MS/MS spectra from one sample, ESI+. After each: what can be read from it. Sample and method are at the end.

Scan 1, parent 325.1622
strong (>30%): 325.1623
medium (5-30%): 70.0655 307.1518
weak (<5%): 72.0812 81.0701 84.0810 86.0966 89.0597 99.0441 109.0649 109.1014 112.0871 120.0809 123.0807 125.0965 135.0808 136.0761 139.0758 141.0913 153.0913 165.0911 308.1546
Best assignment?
Ion C13H21N6O4+; neutral C13H20N6O4, RDBE 7; structure open. RT = 2.3 min.
Assigned peaks: 325.1623: C13H21N6O4+ precursor; 307.1518: C13H19N6O3+; 153.0913: C9H13O2+; 141.0913: C8H13O2+; 139.0758: C8H11O2+; 136.0761: C8H10NO+; 135.0808: C9H11O+; 125.0965: C8H13O+; 123.0807: C8H11O+; 120.0809: C8H10N+; 112.0871: C5H10N3+; 109.1014: C8H13+; 109.0649: C7H9O+; 99.0441: C5H7O2+; 89.0597: C4H9O2+; 86.0966: C5H12N+; 84.0810: C5H10N+; 81.0701: C6H9+; 72.0812: C4H10N+; 70.0655: C4H8N+

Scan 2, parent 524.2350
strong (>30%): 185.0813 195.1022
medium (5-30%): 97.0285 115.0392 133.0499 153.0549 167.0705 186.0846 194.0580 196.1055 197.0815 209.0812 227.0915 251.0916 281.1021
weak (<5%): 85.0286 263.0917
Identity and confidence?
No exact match. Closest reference: Kelampayoside A, COc1cc(OC2OC(COC3OCC(O)(CO)C3O)C(O)C(O)C2O)cc(OC)c1OC ([M+NH4]+ 496.2025), shifted by +28.0313 (+C2H4). 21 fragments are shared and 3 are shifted. So [M+NH4]+ of C22H34O13. Treat the relationship as a lead only. RT = 2.2 min.
Assigned peaks: 281.1021: C14H17O6+; 263.0917: C14H15O5+; 251.0916: C13H15O5+; 227.0915: C11H15O5+; 209.0812: C11H13O4+; 197.0815: C10H13O4+; 195.1022: C11H15O3+; 185.0813: C9H13O4+; 167.0705: C9H11O3+; 153.0549: C8H9O3+; 133.0499: C5H9O4+; 115.0392: C5H7O3+; 97.0285: C5H5O2+; 85.0286: C4H5O2+

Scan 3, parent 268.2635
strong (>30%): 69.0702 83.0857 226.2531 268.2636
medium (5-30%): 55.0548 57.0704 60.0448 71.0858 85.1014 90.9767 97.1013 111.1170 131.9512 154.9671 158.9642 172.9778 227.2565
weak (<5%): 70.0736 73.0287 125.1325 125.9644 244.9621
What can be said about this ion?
Ion formula C17H34NO+; adduct and structure open. RT = 8.3 min.
Chance of each structure: CCCCCCCCCCCCC(O)C(C)NC(C)=O as [M+H-H2O]+ (in silico) 0.05; N-[(E)-pentadec-2-enyl]acetamide, CCCCCCCCCCCCC=CCNC(C)=O as [M+H]+ 0.04; CCCCCCCCCCCCCC(O)CNC(C)=O as [M+H-H2O]+ (in silico) 0.03; other 0.88
Assigned peaks: 268.2636: C17H34NO+ precursor; 226.2531: C15H32N+; 125.1325: C9H17+; 111.1170: C8H15+; 97.1013: C7H13+; 85.1014: C6H13+; 83.0857: C6H11+; 71.0858: C5H11+; 69.0702: C5H9+; 60.0448: C2H6NO+; 57.0704: C4H9+; 55.0548: C4H7+

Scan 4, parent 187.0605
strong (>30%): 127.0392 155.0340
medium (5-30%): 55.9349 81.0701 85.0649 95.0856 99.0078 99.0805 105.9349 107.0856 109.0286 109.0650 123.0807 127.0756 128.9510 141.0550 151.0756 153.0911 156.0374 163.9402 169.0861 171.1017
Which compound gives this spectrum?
Likely formula C8H10O5 ([M+H]+, ion C8H11O5+). RT = 2.0 min.
Chance of each structure for C8H10O5 [M+H]+: methyl 2-(3-methoxy-5-oxo-2H-furan-2-yl)acetate, COC(=O)CC1OC(=O)C=C1OC 0.33; methyl 2-(4-hydroxy-3-methyl-5-oxo-2H-furan-2-yl)acetate, COC(=O)CC1OC(=O)C(O)=C1C 0.04; methyl 3-(2,5-dioxooxolan-3-yl)propanoate, COC(=O)CCC1CC(=O)OC1=O 0.03; other 0.60
Assigned peaks: 155.0340: C7H7O4+; 141.0550: C7H9O3+; 127.0392: C6H7O3+; 109.0650: C7H9O+; 109.0286: C6H5O2+; 99.0805: C6H11O+; 99.0078: C4H3O3+; 85.0649: C5H9O+; 81.0701: C6H9+

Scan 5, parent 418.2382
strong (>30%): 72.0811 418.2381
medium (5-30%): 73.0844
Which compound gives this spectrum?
Likely formula C27H31NO3 ([M+H]+, ion C27H32NO3+). Class: Stilbenes. RT = 4.4 min.
Chance of each structure for C27H31NO3 [M+H]+: CCC(=C(c1ccc(OCCN(C)C)cc1)c1ccc(O)c(OC)c1)c1ccccc1 0.07; CN(C)CCOc1ccc(C(=C(CCCO)c2ccccc2)c2ccc(O)cc2)cc1 0.05; other 0.88
Assigned peaks: 418.2381: C27H32NO3+ precursor; 72.0811: C4H10N+

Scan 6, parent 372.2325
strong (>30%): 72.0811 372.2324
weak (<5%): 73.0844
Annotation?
C26H29NO, seen as [M+H]+. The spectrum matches tamoxifen, CCC(=C(c1ccccc1)c1ccc(OCCN(C)C)cc1)c1ccccc1 (MSI level 2). Class: Phenylpropanoids and polyketides / Stilbenes. RT = 4.8 min.
Assigned peaks: 372.2324: C26H30NO+ precursor; 72.0811: C4H10N+ (piece *CCN(C)C)

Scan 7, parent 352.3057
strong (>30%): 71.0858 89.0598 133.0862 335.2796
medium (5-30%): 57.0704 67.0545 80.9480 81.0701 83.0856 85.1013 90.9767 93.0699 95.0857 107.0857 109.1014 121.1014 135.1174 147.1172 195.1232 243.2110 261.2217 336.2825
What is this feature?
Likely formula C18H38O5 ([M+NH4]+, ion C18H42NO5+). Class: Organooxygen compounds. RT = 5.4 min.
Chance of each structure for C18H38O5 [M+NH4]+: 2-[2-[2-(2-decoxyethoxy)ethoxy]ethoxy]ethanol, CCCCCCCCCCOCCOCCOCCOCCO 0.44; 2-[2-[2-[2-(8-methylnonoxy)ethoxy]ethoxy]ethoxy]ethanol, CC(C)CCCCCCCOCCOCCOCCOCCO 0.04; other 0.52
Assigned peaks: 335.2796: C18H39O5+; 195.1232: C8H19O5+; 147.1172: C11H15+; 135.1174: C10H15+; 121.1014: C9H13+; 109.1014: C8H13+; 107.0857: C8H11+; 95.0857: C7H11+; 93.0699: C7H9+; 85.1013: C6H13+; 83.0856: C6H11+; 81.0701: C6H9+; 71.0858: C5H11+; 67.0545: C5H7+; 57.0704: C4H9+

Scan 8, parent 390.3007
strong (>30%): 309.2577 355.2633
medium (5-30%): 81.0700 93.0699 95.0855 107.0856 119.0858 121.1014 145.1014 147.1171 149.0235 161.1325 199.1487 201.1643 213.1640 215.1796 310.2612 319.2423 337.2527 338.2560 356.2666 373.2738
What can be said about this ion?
Ion formula C24H40NO3+; adduct and structure open. Class: Steroids and steroid derivatives. RT = 4.0 min.
Chance of each structure: CC(CCC(=O)O)C1CCC2C3=CCC4CCCCC4(C)C3CC(=O)C21C as [M+NH4]+ (in silico) 0.07; CC(CCC(=O)O)C1CCC2C3CCC4CC(N)CCC4(C)C3CC(=O)C12C as [M+H]+ (in silico) 0.03; other 0.90
Assigned peaks: 373.2738: C24H37O3+; 355.2633: C24H35O2+; 337.2527: C24H33O+; 319.2423: C24H31+; 309.2577: C23H33+; 215.1796: C16H23+; 213.1640: C16H21+; 201.1643: C15H21+; 199.1487: C15H19+; 161.1325: C12H17+; 149.0235: C8H5O3+; 147.1171: C11H15+; 145.1014: C11H13+; 121.1014: C9H13+; 119.0858: C9H11+; 107.0856: C8H11+; 95.0855: C7H11+; 93.0699: C7H9+; 81.0700: C6H9+

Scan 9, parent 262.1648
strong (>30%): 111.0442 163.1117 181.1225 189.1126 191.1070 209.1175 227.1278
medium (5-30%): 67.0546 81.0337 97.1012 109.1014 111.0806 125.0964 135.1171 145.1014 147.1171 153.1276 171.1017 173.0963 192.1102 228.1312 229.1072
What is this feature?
[M+NH4]+ of C12H20O5. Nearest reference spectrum 4-Oxododecanedioic acid, O=C(O)CCCCCCCC(=O)CCC(=O)O; the fit is partial, so an isomer is as likely. RT = 3.3 min.
Assigned peaks: 227.1278: C12H19O4+; 209.1175: C12H17O3+; 191.1070: C12H15O2+; 181.1225: C11H17O2+; 173.0963: C12H13O+; 163.1117: C11H15O+; 153.1276: C10H17O+; 147.1171: C11H15+; 145.1014: C11H13+; 135.1171: C10H15+; 111.0806: C7H11O+; 111.0442: C6H7O2+; 109.1014: C8H13+; 97.1012: C7H13+

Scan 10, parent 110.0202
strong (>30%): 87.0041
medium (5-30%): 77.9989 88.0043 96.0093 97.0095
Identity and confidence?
Unknown. RT = 5.3 min

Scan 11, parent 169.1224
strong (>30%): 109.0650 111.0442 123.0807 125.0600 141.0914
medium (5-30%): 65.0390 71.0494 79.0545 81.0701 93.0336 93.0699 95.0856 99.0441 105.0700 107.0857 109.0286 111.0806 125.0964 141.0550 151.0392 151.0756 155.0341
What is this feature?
Likely formula C10H16O2 ([M+H]+, ion C10H17O2+). RT = 2.1 min.
Assigned peaks: 141.0914: C8H13O2+; 125.0964: C8H13O+; 125.0600: C7H9O2+; 123.0807: C8H11O+; 111.0806: C7H11O+; 111.0442: C6H7O2+; 109.0650: C7H9O+; 107.0857: C8H11+; 105.0700: C8H9+; 99.0441: C5H7O2+; 95.0856: C7H11+; 93.0699: C7H9+; 81.0701: C6H9+; 79.0545: C6H7+; 71.0494: C4H7O+; 65.0390: C5H5+

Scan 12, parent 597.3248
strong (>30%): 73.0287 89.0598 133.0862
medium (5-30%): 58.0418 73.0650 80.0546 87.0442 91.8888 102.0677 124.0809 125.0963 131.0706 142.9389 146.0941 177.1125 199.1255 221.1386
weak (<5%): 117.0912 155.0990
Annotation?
Likely formula C29H50O11 ([M+Na]+, ion C29H50NaO11+). This ion alone may not settle the call. RT = 4.7 min.
Assigned peaks: 221.1386: C10H21O5+; 177.1125: C8H17O4+; 133.0862: C6H13O3+; 131.0706: C6H11O3+; 125.0963: C8H13O+; 117.0912: C6H13O2+; 89.0598: C4H9O2+; 87.0442: C4H7O2+; 73.0650: C4H9O+; 73.0287: C3H5O2+

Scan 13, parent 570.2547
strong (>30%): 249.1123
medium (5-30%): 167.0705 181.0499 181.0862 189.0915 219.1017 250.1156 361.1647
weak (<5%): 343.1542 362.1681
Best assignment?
Likely formula C27H36O12 ([M+NH4]+, ion C27H40NO12+). RT = 2.8 min.
Assigned peaks: 361.1647: C20H25O6+; 343.1542: C20H23O5+; 249.1123: C14H17O4+; 219.1017: C13H15O3+; 189.0915: C12H13O2+; 181.0862: C10H13O3+; 181.0499: C9H9O4+; 167.0705: C9H11O3+

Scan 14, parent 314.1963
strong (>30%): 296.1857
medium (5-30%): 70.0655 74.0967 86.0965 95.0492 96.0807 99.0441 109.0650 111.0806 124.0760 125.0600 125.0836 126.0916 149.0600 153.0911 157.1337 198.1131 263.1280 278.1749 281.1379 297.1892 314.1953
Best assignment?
Ion formula C16H28NO5+; adduct and structure open. RT = 2.5 min.
Assigned peaks: 314.1953: C16H28NO5+ precursor; 296.1857: C16H26NO4+; 278.1749: C16H24NO3+; 198.1131: C10H16NO3+; 153.0911: C9H13O2+; 149.0600: C9H9O2+; 126.0916: C7H12NO+; 125.0600: C7H9O2+; 124.0760: C7H10NO+; 111.0806: C7H11O+; 109.0650: C7H9O+; 99.0441: C5H7O2+; 96.0807: C6H10N+; 95.0492: C6H7O+; 86.0965: C5H12N+; 74.0967: C4H12N+; 70.0655: C4H8N+

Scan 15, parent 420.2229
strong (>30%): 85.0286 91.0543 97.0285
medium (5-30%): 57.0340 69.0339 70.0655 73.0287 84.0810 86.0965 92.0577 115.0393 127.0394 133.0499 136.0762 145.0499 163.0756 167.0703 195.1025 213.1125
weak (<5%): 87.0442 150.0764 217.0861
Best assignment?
Likely formula C19H30O9 ([M+NH4]+, ion C19H34NO9+). RT = 2.2 min.
Assigned peaks: 217.0861: C13H13O3+; 213.1125: C11H17O4+; 195.1025: C11H15O3+; 167.0703: C9H11O3+; 163.0756: C10H11O2+; 150.0764: C5H12NO4+; 145.0499: C6H9O4+; 133.0499: C5H9O4+; 127.0394: C6H7O3+; 115.0393: C5H7O3+; 97.0285: C5H5O2+; 91.0543: C7H7+; 87.0442: C4H7O2+; 85.0286: C4H5O2+; 73.0287: C3H5O2+; 69.0339: C4H5O+; 57.0340: C3H5O+

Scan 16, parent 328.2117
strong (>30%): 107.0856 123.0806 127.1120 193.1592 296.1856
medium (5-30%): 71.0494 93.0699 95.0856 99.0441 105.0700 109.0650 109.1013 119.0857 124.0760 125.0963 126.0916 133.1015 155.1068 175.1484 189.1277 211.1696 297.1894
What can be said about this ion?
Ion formula C17H30NO5+; adduct and structure open. RT = 2.7 min.
Assigned peaks: 296.1856: C16H26NO4+; 211.1696: C13H23O2+; 193.1592: C13H21O+; 175.1484: C13H19+; 155.1068: C9H15O2+; 133.1015: C10H13+; 127.1120: C8H15O+; 126.0916: C7H12NO+; 125.0963: C8H13O+; 124.0760: C7H10NO+; 123.0806: C8H11O+; 119.0857: C9H11+; 109.1013: C8H13+; 109.0650: C7H9O+; 107.0856: C8H11+; 105.0700: C8H9+; 99.0441: C5H7O2+; 95.0856: C7H11+; 93.0699: C7H9+; 71.0494: C4H7O+

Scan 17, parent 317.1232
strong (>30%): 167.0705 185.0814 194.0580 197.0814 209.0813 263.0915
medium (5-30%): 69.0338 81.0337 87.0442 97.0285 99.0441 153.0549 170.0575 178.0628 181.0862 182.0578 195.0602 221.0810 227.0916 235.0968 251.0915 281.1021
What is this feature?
Likely formula C14H20O8 ([M+H]+, ion C14H21O8+). RT = 2.2 min.
Assigned peaks: 281.1021: C14H17O6+; 263.0915: C14H15O5+; 251.0915: C13H15O5+; 235.0968: C13H15O4+; 227.0916: C11H15O5+; 221.0810: C12H13O4+; 209.0813: C11H13O4+; 197.0814: C10H13O4+; 194.0580: C10H10O4+•; 185.0814: C9H13O4+; 182.0578: C9H10O4+•; 181.0862: C10H13O3+; 178.0628: C10H10O3+•; 170.0575: C8H10O4+•; 167.0705: C9H11O3+; 153.0549: C8H9O3+; 99.0441: C5H7O2+; 97.0285: C5H5O2+; 87.0442: C4H7O2+; 81.0337: C5H5O+; 69.0338: C4H5O+

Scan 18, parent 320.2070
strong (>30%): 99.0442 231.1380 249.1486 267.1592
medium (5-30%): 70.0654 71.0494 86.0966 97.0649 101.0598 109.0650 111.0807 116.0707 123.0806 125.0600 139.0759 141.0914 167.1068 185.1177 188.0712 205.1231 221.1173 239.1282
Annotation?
Ion formula C15H30NO6+; adduct and structure open. RT = 2.1 min.
Assigned peaks: 267.1592: C15H23O4+; 249.1486: C15H21O3+; 239.1282: C13H19O4+; 231.1380: C15H19O2+; 221.1173: C13H17O3+; 205.1231: C13H17O2+; 185.1177: C10H17O3+; 167.1068: C10H15O2+; 141.0914: C8H13O2+; 139.0759: C8H11O2+; 125.0600: C7H9O2+; 123.0806: C8H11O+; 111.0807: C7H11O+; 109.0650: C7H9O+; 101.0598: C5H9O2+; 99.0442: C5H7O2+; 97.0649: C6H9O+; 71.0494: C4H7O+

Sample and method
Organism: Homo sapiens
Acquired on: Q Exactive
Study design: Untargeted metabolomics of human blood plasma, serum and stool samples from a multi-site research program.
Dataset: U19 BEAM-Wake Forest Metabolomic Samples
